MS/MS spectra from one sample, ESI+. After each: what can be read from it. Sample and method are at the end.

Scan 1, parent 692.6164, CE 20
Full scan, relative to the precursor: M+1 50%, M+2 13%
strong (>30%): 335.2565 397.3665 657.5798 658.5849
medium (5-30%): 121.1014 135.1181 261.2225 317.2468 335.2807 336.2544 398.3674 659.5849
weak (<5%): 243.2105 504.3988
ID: Fragment formulas: 657.5798 C43H77O4+, 397.3665 C25H49O3+. Fragments are those of a diacylglycerol. Mass fits DG 18:3_22:0, C43H78O5, as [M+NH4]+. Retention time: 6.5 min.

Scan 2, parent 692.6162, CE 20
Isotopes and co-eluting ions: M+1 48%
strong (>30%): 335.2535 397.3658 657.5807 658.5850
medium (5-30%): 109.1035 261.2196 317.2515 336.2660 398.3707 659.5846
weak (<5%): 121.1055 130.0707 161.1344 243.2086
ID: Peaks explained: 657.5807 C43H77O4+, 397.3658 C25H49O3+, 261.2196 C18H29O+. Best ion formula, uncertain: C43H82NO5+. Retention time: 6.5 min.

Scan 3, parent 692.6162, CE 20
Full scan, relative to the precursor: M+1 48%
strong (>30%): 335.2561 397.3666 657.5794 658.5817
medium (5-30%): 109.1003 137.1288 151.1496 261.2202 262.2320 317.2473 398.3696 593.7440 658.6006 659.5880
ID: Main product ions: 657.5794 C43H77O4+, 397.3666 C25H49O3+. Composition C43H82NO5+; not identified further. Likely class: Glycerolipids. Retention time: 6.6 min.

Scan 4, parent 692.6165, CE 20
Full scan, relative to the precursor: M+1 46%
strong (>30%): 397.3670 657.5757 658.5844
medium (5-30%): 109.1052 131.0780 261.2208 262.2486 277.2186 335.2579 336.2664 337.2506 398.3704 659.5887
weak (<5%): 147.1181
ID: Fragments: 657.5757 C43H77O4+, 397.3670 C25H49O3+, 335.2579 C21H35O3+. [M+NH4]+ of DG 18:3_22:0, C43H78O5 (rule-based lipid annotation). Retention time: 6.6 min.

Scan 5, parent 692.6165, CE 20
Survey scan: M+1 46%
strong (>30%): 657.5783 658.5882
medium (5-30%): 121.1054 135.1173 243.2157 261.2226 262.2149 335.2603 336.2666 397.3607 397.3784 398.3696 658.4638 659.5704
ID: Fragments: 657.5783 C43H77O4+, 135.1173 C10H15+. Composition C43H82NO5+; not identified further. Likely class: Glycerolipids. Retention time: 6.6 min.

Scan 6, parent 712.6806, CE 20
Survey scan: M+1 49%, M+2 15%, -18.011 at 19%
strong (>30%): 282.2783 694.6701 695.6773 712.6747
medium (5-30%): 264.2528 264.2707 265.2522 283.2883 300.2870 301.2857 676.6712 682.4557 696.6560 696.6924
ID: Main product ions: 694.6701 C44H88NO4+, 300.2870 C18H38NO2+, 282.2783 C18H36NO+, 264.2707 C18H34N+. Ion C44H90NO5+, likely [M+H]+ of C44H89NO5; structure open. Retention time: 6.6 min.

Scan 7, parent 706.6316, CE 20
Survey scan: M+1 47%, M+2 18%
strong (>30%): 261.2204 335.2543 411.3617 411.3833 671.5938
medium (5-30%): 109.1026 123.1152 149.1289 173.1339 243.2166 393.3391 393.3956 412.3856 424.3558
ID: Fragment formulas: 671.5938 C44H79O4+, 411.3833 C26H51O3+, 261.2204 C18H29O+. Fragments are those of a diacylglycerol. Mass fits DG 18:3_23:0, C44H80O5, as [M+NH4]+. Retention time: 6.7 min.

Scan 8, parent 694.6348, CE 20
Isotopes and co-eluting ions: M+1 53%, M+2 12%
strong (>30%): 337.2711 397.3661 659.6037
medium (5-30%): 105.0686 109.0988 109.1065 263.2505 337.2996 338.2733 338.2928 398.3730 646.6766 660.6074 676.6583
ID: Head-group and chain ions give diacylglycerol: DG 18:2_22:0, C43H80O5, [M+NH4]+. Retention time: 6.7 min.

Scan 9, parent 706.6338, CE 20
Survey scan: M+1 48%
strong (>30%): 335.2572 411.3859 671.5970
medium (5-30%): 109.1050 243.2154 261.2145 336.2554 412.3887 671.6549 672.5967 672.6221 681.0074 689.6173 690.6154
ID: Fragment formulas: 672.5967 C43H78NO4+, 671.5970 C44H79O4+, 411.3859 C26H51O3+, 336.2554 C20H34NO3+, 335.2572 C21H35O3+. Composition C44H84NO5+; not identified further. Likely class: Glycerolipids. Retention time: 6.7 min.

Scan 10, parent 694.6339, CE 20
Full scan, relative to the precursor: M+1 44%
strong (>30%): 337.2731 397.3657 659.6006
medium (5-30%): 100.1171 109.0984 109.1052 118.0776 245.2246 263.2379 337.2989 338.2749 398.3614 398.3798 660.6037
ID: Fragment formulas: 659.6006 C43H79O4+, 398.3614 C24H48NO3+, 397.3657 C25H49O3+, 337.2731 C21H37O3+, 263.2379 C18H31O+, 245.2246 C18H29+. Composition C43H84NO5+; not identified further. Likely class: Glycerolipids. Retention time: 6.7 min.

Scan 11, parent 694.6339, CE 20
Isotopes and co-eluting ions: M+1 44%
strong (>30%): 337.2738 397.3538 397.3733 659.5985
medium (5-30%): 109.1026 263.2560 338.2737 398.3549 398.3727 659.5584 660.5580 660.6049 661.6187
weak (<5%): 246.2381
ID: Main product ions: 659.5985 C43H79O4+, 337.2738 C21H37O3+, 109.1026 C8H13+. Composition C43H84NO5+; not identified further. Likely class: Glycerolipids. Retention time: 6.8 min.

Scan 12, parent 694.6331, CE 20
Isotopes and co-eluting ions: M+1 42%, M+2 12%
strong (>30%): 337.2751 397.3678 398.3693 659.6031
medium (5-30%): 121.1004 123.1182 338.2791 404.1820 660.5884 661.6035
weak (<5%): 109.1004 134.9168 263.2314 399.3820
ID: Composition C43H84NO5+; not identified further. Likely class: Glycerolipids. Retention time: 6.8 min.

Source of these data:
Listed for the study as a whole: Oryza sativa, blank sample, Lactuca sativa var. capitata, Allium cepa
MS platform: Waters Xevo G2 Q-Tof
Sample: organism: Cucurbita pepo var. melopepo; tissue: fruit storage parenchyma(fruit flesh)
Study: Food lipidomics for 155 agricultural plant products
